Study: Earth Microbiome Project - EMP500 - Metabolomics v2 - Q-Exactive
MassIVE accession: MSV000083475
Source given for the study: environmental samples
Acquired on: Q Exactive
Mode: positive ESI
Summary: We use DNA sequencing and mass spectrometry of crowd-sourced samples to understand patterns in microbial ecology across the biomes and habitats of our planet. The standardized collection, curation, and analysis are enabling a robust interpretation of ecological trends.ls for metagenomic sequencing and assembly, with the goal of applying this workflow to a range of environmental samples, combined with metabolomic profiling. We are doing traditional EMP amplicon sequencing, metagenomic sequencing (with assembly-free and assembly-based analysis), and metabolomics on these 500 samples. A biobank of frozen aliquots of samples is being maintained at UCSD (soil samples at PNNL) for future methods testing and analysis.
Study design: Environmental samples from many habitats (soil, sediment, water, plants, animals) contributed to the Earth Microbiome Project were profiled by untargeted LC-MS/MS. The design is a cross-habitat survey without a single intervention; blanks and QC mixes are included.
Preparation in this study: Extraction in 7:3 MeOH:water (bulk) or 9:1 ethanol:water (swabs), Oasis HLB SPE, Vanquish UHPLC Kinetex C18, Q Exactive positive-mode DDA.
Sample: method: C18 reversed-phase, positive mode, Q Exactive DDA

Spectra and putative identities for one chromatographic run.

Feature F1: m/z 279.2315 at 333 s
strong (>30%): 93.0699 [C7H9+] 107.0855 [C8H11+] 81.0700 [C6H9+] 95.0855 [C7H11+] 121.1011 [C9H13+] 279.2317 [precursor] 67.0546 [C5H7+] 149.0961 [C10H13O+] 109.1011 [C8H13+] 219.2106 [C16H27+] 131.0855 [C10H11+] 135.1168 [C10H15+] 135.0804 [C9H11O+] 163.1116 [C11H15O+]
medium (5-30%): 79.0544 [C6H7+] 261.2209 [C18H29O+] 69.0702 [C5H9+] 145.1010 [C11H13+] 167.1066 [C10H15O2+] 181.1223 [C11H17O2+] 243.2104 [C18H27+] 119.0854 [C9H11+] 123.1168 [C9H15+] 91.0543 [C7H7+] 153.0909 [C9H13O2+] 83.0856 [C6H11+] 159.1169 149.1328 [C11H17+] 137.1325 [C10H17+] 105.0698 [C8H9+] 195.1377 [C12H19O2+] 85.0649 [C5H9O+] 133.1011 [C10H13+] 177.1274 [C12H17O+] 121.0649 [C8H9O+] 55.0547 [C4H7+]
Call: Ion formula C18H31O2+; adduct and structure open. Likely class: Fatty Acyls.

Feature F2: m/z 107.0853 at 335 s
strong (>30%): 107.0855 [precursor] 91.0542 [C7H7+] 105.0698
medium (5-30%): 79.0544 [C6H7+] 65.0389 [C5H5+]
weak (<5%): 95.0491 67.0545 56.9652
Call: Ion formula C8H11+; adduct and structure open.
Candidates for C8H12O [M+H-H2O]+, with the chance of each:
  2,5-dimethylcyclohexa-2,4-dien-1-ol, CC1=CC=C(C)C(O)C1, p=7%
  1,5-dimethylcyclohexa-2,4-dien-1-ol, CC1=CC=CC(C)(O)C1, p=6%
  1,4-dimethylcyclohexa-2,4-dien-1-ol, CC1=CCC(C)(O)C=C1, p=5%
  not listed, p=82%

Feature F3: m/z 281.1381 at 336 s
strong (>30%): 135.0803 [C9H11O+] 107.0855 [C8H11+] 69.0338 [C4H5O+]
medium (5-30%): 57.0339 [C3H5O+] 83.0492 [C5H7O+] 85.0284 [C4H5O2+] 91.0389 [C3H7O3+] 61.0288 [C2H5O2+] 129.0546 [C6H9O3+] 111.0441 [C6H7O2+] 119.0857 [C9H11+] 147.0649 [C6H11O4+] 81.0336 [C5H5O+]
weak (<5%): 55.0546 99.0440 71.0494 87.0440 105.0698 73.0286 91.0542
Call: Ion formula C15H21O5+; adduct and structure open.
Candidates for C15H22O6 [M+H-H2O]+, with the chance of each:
  Cc1ccc(C2OC(CO)C(O)C(C(O)CO)O2)cc1C, p=27%
  Cc1ccc(C2OCC(O)C(C(O)C(O)CO)O2)cc1C, p=9%
  Cc1ccc(C2OCC(O)C(C(O)C(O)CO)O2)c(C)c1, p=7%
  not listed, p=57%

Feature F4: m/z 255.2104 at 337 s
strong (>30%): 255.2106 [precursor]
medium (5-30%): 199.1479 [C15H19+] 95.0855 [C7H11+] 159.1170 [C12H15+] 185.1321 [C14H17+] 145.1010 [C11H13+] 107.0856 [C8H11+] 161.1324 [C12H17+] 119.0856 [C9H11+] 133.1010 [C10H13+] 109.1012 [C8H13+] 171.1173 [C13H15+] 93.0699 [C7H9+] 81.0699 [C6H9+] 147.1169 [C11H15+] 157.1011 [C12H13+] 105.0699 [C8H9+] 213.1639 [C16H21+] 143.0856 [C11H11+] 135.1170 [C10H15+] 131.0852 [C10H11+] 121.1010 [C9H13+] 173.1323 [C13H17+]
weak (<5%): 69.0703 [C5H9+] 149.1322 [C11H17+] 67.0546 [C5H7+] 83.0853 [C6H11+] 97.1012 [C7H13+] 55.0548 [C4H7+] 57.0704 [C4H9+] 175.1488 [C13H19+] 227.1789 [C17H23+] 123.1162 [C9H15+] 207.2238 133.9687 139.0640
Call: Ion formula C19H27+; adduct and structure open.

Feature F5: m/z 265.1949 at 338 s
strong (>30%): 265.1954 [precursor] 209.1323 [C16H17+]
medium (5-30%): 195.1165 [C15H15+] 95.0855 [C7H11+] 181.1010 [C14H13+] 223.1477 [C17H19+] 169.1002 [C13H13+] 121.1011 [C9H13+] 81.0699 [C6H9+] 93.0700 [C7H9+] 183.1168 [C14H15+] 107.0855 [C8H11+] 69.0702 [C5H9+] 143.0857 [C11H11+] 135.1168 [C10H15+] 109.1012 [C8H13+] 145.1012 [C11H13+] 157.1013 [C12H13+] 55.0546 [C4H7+] 67.0546 [C5H7+] 119.0855 [C9H11+] 155.0859 [C12H11+] 171.1168 [C13H15+]
weak (<5%): 167.0857 [C13H11+] 131.0855 [C10H11+] 57.0703 [C4H9+] 83.0855 [C6H11+] 197.1315 [C15H17+] 97.1012 [C7H13+] 159.1169 [C12H15+] 105.0701 [C8H9+] 71.0495 237.1641 [C18H21+] 79.0542 [C6H7+] 210.1409 85.0646
Call: Ion formula C20H25+; adduct and structure open.

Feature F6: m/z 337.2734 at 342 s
strong (>30%): 337.2738 [precursor] 81.0699 [C6H9+] 67.0545 [C5H7+] 95.0854 [C7H11+] 69.0702 [C5H9+] 109.1013 [C8H13+] 83.0856 [C6H11+]
medium (5-30%): 57.0339 [C3H5O+] 55.0546 [C4H7+] 107.0856 [C8H11+] 93.0698 [C7H9+] 79.0543 [C6H7+] 149.1321 [C11H17+] 121.1013 [C9H13+] 97.1012 [C7H13+] 147.1170 [C11H15+] 123.1158 [C9H15+] 105.0698 [C8H9+] 133.1007 [C10H13+] 175.1474 [C13H19+] 91.0544 [C7H7+] 64.9777 109.0946 56.0276
Call: Ion formula C21H37O3+; adduct and structure open.

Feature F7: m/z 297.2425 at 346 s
strong (>30%): 121.1011 [C9H13+] 95.0854 [C7H11+] 81.0700 [C6H9+] 135.1166 [C10H15+] 67.0545 [C5H7+] 233.2262 [C17H29+] 69.0702 [C5H9+] 261.2211 [C18H29O+] 93.0698 [C7H9+] 107.0855 [C8H11+] 83.0856 [C6H11+] 109.1011 [C8H13+] 279.2318 [C18H31O2+]
medium (5-30%): 243.2106 [C18H27+] 143.0701 [C7H11O3+] 79.0543 [C6H7+] 149.1324 [C11H17+] 97.1011 [C7H13+] 55.0547 [C4H7+] 137.1323 [C10H17+] 123.1167 [C9H15+] 165.1274 [C11H17O+] 151.1479 [C11H19+] 97.0647 [C6H9O+] 147.1168 [C11H15+] 177.1274 145.1011 [C11H13+] 149.0960 [C10H13O+] 163.1481 [C12H19+] 133.1010 [C10H13+] 57.0704 [C4H9+] 163.1114 [C11H15O+] 161.1323 [C12H17+] 173.1322 91.0542 [C7H7+] 159.1167 [C12H15+]
Call: Ion formula C18H33O3+; adduct and structure open.

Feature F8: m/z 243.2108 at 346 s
strong (>30%): 243.2107 [precursor]
medium (5-30%): 145.1012 [C11H13+] 131.0854 [C10H11+] 173.1324 [C13H17+] 159.1167 [C12H15+] 187.1479 [C14H19+] 161.1325 [C12H17+] 133.1012 [C10H13+] 147.1168 [C11H15+] 121.1010 [C9H13+] 105.0701 [C8H9+] 119.0857 [C9H11+] 81.0700 [C6H9+] 201.1636 [C15H21+] 95.0857 [C7H11+]
weak (<5%): 117.0700 [C9H9+] 135.1169 [C10H15+] 91.0543 [C7H7+] 93.0699 [C7H9+] 109.1011 [C8H13+] 67.0546 [C5H7+] 107.0853 [C8H11+] 215.1793 [C16H23+] 175.1476 [C13H19+] 57.0702 [C4H9+] 149.1324 [C11H17+] 69.0701 [C5H9+] 79.0542 [C6H7+] 177.1631 [C13H21+] 55.0546 [C4H7+] 91.0593 83.0856 [C6H11+]
Call: Ion formula C18H27+; adduct and structure open.

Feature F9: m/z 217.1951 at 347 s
strong (>30%): 217.1950 [precursor] 133.1011 [C10H13+] 161.1324 [C12H17+]
medium (5-30%): 135.1166 [C10H15+] 121.1010 [C9H13+] 147.1164 [C11H15+] 119.0854 [C9H11+] 95.0855 [C7H11+] 91.0543 [C7H7+] 81.0700 [C6H9+] 93.0700 [C7H9+] 175.1483 [C13H19+] 107.0854 [C8H11+] 109.1012 [C8H13+] 123.1169 [C9H15+] 105.0696 [C8H9+] 67.0545 [C5H7+] 79.0544 [C6H7+] 149.1323 [C11H17+]
weak (<5%): 69.0702 [C5H9+] 189.1639 [C14H21+] 55.0547 [C4H7+] 57.0703 [C4H9+] 80.9482 83.0855 [C6H11+] 90.9763 96.8712
Call: Ion formula C16H25+; adduct and structure open.

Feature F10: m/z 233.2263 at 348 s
strong (>30%): 121.1011 [C9H13+] 233.2263 [precursor] 135.1167 [C10H15+]
medium (5-30%): 93.0698 [C7H9+] 95.0855 [C7H11+] 67.0546 [C5H7+] 81.0700 [C6H9+] 107.0855 [C8H11+] 79.0544 [C6H7+] 149.1324 [C11H17+] 109.1013 [C8H13+] 137.1324 [C10H17+] 151.1480 [C11H19+]
weak (<5%): 69.0702 [C5H9+] 83.0855 163.1479 123.1168 191.1800 165.1632
Call: Ion formula C17H29+; adduct and structure open.

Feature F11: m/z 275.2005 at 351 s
strong (>30%): 275.2005 [precursor]
medium (5-30%): 133.1010 [C10H13+] 105.0699 [C8H9+] 257.1892 [C18H25O+] 81.0700 [C6H9+] 93.0699 [C7H9+] 147.1167 [C11H15+] 119.0854 [C9H11+] 145.1010 [C11H13+] 159.1165 [C12H15+] 131.0855 [C10H11+] 107.0855 [C8H11+] 91.0543 [C7H7+] 95.0856 [C7H11+] 67.0545 [C5H7+] 83.0493 [C5H7O+] 121.0649 [C8H9O+] 173.1327 [C13H17+] 79.0543 [C6H7+]
weak (<5%): 121.1011 [C9H13+] 109.0646 [C7H9O+] 123.0804 [C8H11O+] 149.0961 [C10H13O+] 239.1791 [C18H23+] 69.0701 [C5H9+] 163.1116 [C11H15O+] 109.1013 [C8H13+] 135.1167 [C10H15+] 55.0547 [C4H7+] 149.1328 [C11H17+] 161.0961 [C11H13O+] 117.0697 [C9H9+] 135.0803 [C9H11O+] 201.1270 [C14H17O+] 107.0490 [C7H7O+] 187.1113 [C13H15O+]
Call: Ion formula C18H27O2+; adduct and structure open. Likely class: Fatty Acyls.

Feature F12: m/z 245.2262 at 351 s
strong (>30%): 245.2264 [precursor] 133.1014 [C10H13+]
medium (5-30%): 161.1322 [C12H17+] 147.1169 [C11H15+] 175.1480 [C13H19+] 121.1012 [C9H13+] 81.0701 [C6H9+] 119.0855 [C9H11+] 95.0856 [C7H11+] 91.0543 [C7H7+] 105.0697 [C8H9+] 93.0700 [C7H9+] 163.1481 [C12H19+] 107.0854 [C8H11+] 67.0545 [C5H7+] 135.1167 [C10H15+] 149.1323 [C11H17+] 189.1647 [C14H21+] 79.0544 [C6H7+] 69.0700 [C5H9+] 109.1014 [C8H13+] 57.0704 [C4H9+] 83.0856 [C6H11+] 55.0548 [C4H7+]
weak (<5%): 97.1013 [C7H13+] 190.1573 83.0490
Call: Ion formula C18H29+; adduct and structure open.

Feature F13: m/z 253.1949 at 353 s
strong (>30%): 197.1322 [C15H17+] 253.1949 [precursor] 155.0854 [C12H11+] 183.1167 [C14H15+]
medium (5-30%): 169.1011 [C13H13+] 211.1479 [C16H19+] 69.0701 [C5H9+] 105.0698 [C8H9+] 159.1166 [C12H15+] 141.0698 [C11H9+] 95.0854 [C7H11+] 109.1010 [C8H13+] 145.1016 [C11H13+] 143.0854 [C11H11+] 97.1012 [C7H13+]
weak (<5%): 225.1639 [C17H21+] 55.0547 [C4H7+] 157.1011 [C12H13+] 119.0858 [C9H11+] 198.1402 121.1013 131.0856 171.1162 107.0855 199.1477 161.1324 135.1168 182.1086 93.0699 81.0700 168.0933 173.1322
Call: Ion formula C19H25+; adduct and structure open.

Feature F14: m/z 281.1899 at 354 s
strong (>30%): 281.1897 [precursor] 85.0648 [C5H9O+]
medium (5-30%): 155.0854 [C12H11+] 207.1166 [C16H15+] 211.1479 [C16H19+] 197.1322 [C15H17+] 263.1791 [C20H23+] 237.1637 [C18H21+] 225.1272 [C16H17O+] 253.1949 [C19H25+] 69.0338 [C4H5O+] 105.0699 [C8H9+] 183.1165 [C14H15+] 211.1126 [C15H15O+] 159.1168 [C12H15+] 133.0647 [C9H9O+] 169.1010 [C13H13+] 239.1793 [C18H23+] 69.0701 [C5H9+]
weak (<5%): 121.1010 [C9H13+] 67.0546 [C5H7+] 223.1480 [C17H19+] 227.1431 [C16H19O+] 171.0804 [C12H11O+] 141.0699 [C11H9+] 95.0854 [C7H11+] 71.0494 [C4H7O+] 193.1009 [C15H13+] 55.0547 [C4H7+] 221.1321 [C17H17+] 157.1010 [C12H13+] 145.1016 [C11H13+] 83.0494 [C5H7O+] 225.1608 97.1011 [C7H13+] 119.0857 [C9H11+]
Call: Ion formula C20H25O+; adduct and structure open.

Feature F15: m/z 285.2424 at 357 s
strong (>30%): 285.2429 [precursor] 71.0858 [C5H11+] 57.0704 [C4H9+] 95.0855 [C7H11+] 85.1013 [C6H13+]
medium (5-30%): 81.0700 [C6H9+] 57.0340 [C3H5O+] 69.0702 [C5H9+] 109.1013 [C8H13+] 67.0546 [C5H7+] 229.2157 [C14H29O2+] 97.1011 [C7H13+] 83.0856 [C6H11+] 89.0597 123.1166 [C9H15+] 111.1171 [C8H15+] 103.0752 [C5H11O2+] 211.2046 [C14H27O+] 137.1326 [C10H17+]
weak (<5%): 55.0547 [C4H7+] 120.0277 129.0703
Call: C17H34O4, seen as [M+H-H2O]+: MG 14:0. Compound class: monoacylglycerol.

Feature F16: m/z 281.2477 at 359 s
strong (>30%): 81.0700 [C6H9+] 95.0855 [C7H11+] 83.0857 [C6H11+] 69.0702 [C5H9+] 71.0858 [C5H11+] 109.1011 [C8H13+] 97.1013 [C7H13+] 57.0703 [C4H9+] 67.0546 [C5H7+] 123.1165 [C9H15+]
medium (5-30%): 55.0547 [C4H7+] 133.1014 [C10H13+] 93.0698 [C7H9+] 119.0855 [C9H11+] 245.2251 107.0856 [C8H11+] 155.1432 [C10H19O+] 85.1013 [C6H13+] 111.1168 [C8H15+] 121.1011 [C9H13+] 147.1166 [C11H15+] 281.2466 [precursor] 161.1324 105.0698 [C8H9+] 263.2370 [C18H31O+] 141.1270 [C9H17O+] 137.1324 [C10H17+] 135.1166 [C10H15+] 151.1116 [C10H15O+] 175.1479 111.0804 [C7H11O+] 85.0648 [C5H9O+] 79.0545 [C6H7+] 91.0543 [C7H7+] 149.1324 [C11H17+] 179.1431 [C12H19O+]
Call: Ion formula C18H33O2+; adduct and structure open. Likely class: Fatty Acyls.

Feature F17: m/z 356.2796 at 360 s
strong (>30%): 142.1590 [C9H20N+] 356.2794 [precursor]
medium (5-30%): 184.1697 [C11H22NO+] 121.1011 [C9H13+] 95.0854 [C7H11+] 233.2267 [C17H29+] 296.2580 [C18H34NO2+] 81.0700 [C6H9+] 83.0856 [C6H11+] 60.0449 [C2H6NO+] 135.1167 [C10H15+] 167.1427 [C11H19O+] 69.0703 [C5H9+] 279.2328 [C18H31O2+] 107.0854 [C8H11+] 261.2216 [C18H29O+] 93.0700 [C7H9+] 243.2108 [C18H27+] 149.1324 [C11H17+] 67.0547 [C5H7+] 109.1010 [C8H13+] 338.2703
weak (<5%): 278.2489 55.0547 [C4H7+] 57.0704 [C4H9+] 79.0548 [C6H7+] 97.1012 151.1484 137.1322 156.1747 128.1431 177.1647 333.1713 251.2393 258.1270 147.1171
Call: Ion C20H38NO4+, likely [M+H]+ of C20H37NO4; structure open.

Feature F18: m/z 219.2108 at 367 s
strong (>30%): 121.1012 [C9H13+] 219.2107 [precursor] 135.1168 [C10H15+] 107.0855 [C8H11+] 93.0699 [C7H9+] 149.1326 [C11H17+] 95.0855 [C7H11+] 81.0701 [C6H9+]
medium (5-30%): 79.0545 [C6H7+] 67.0546 [C5H7+] 109.1009 [C8H13+] 123.1170 [C9H15+] 163.1478 [C12H19+] 137.1328 [C10H17+] 69.0702 [C5H9+] 177.1643 [C13H21+]
weak (<5%): 83.0856 [C6H11+] 97.1010 [C7H13+] 57.0704 [C4H9+] 55.0546 151.1479 98.9217 202.9189
Call: Ion formula C16H27+; adduct and structure open.
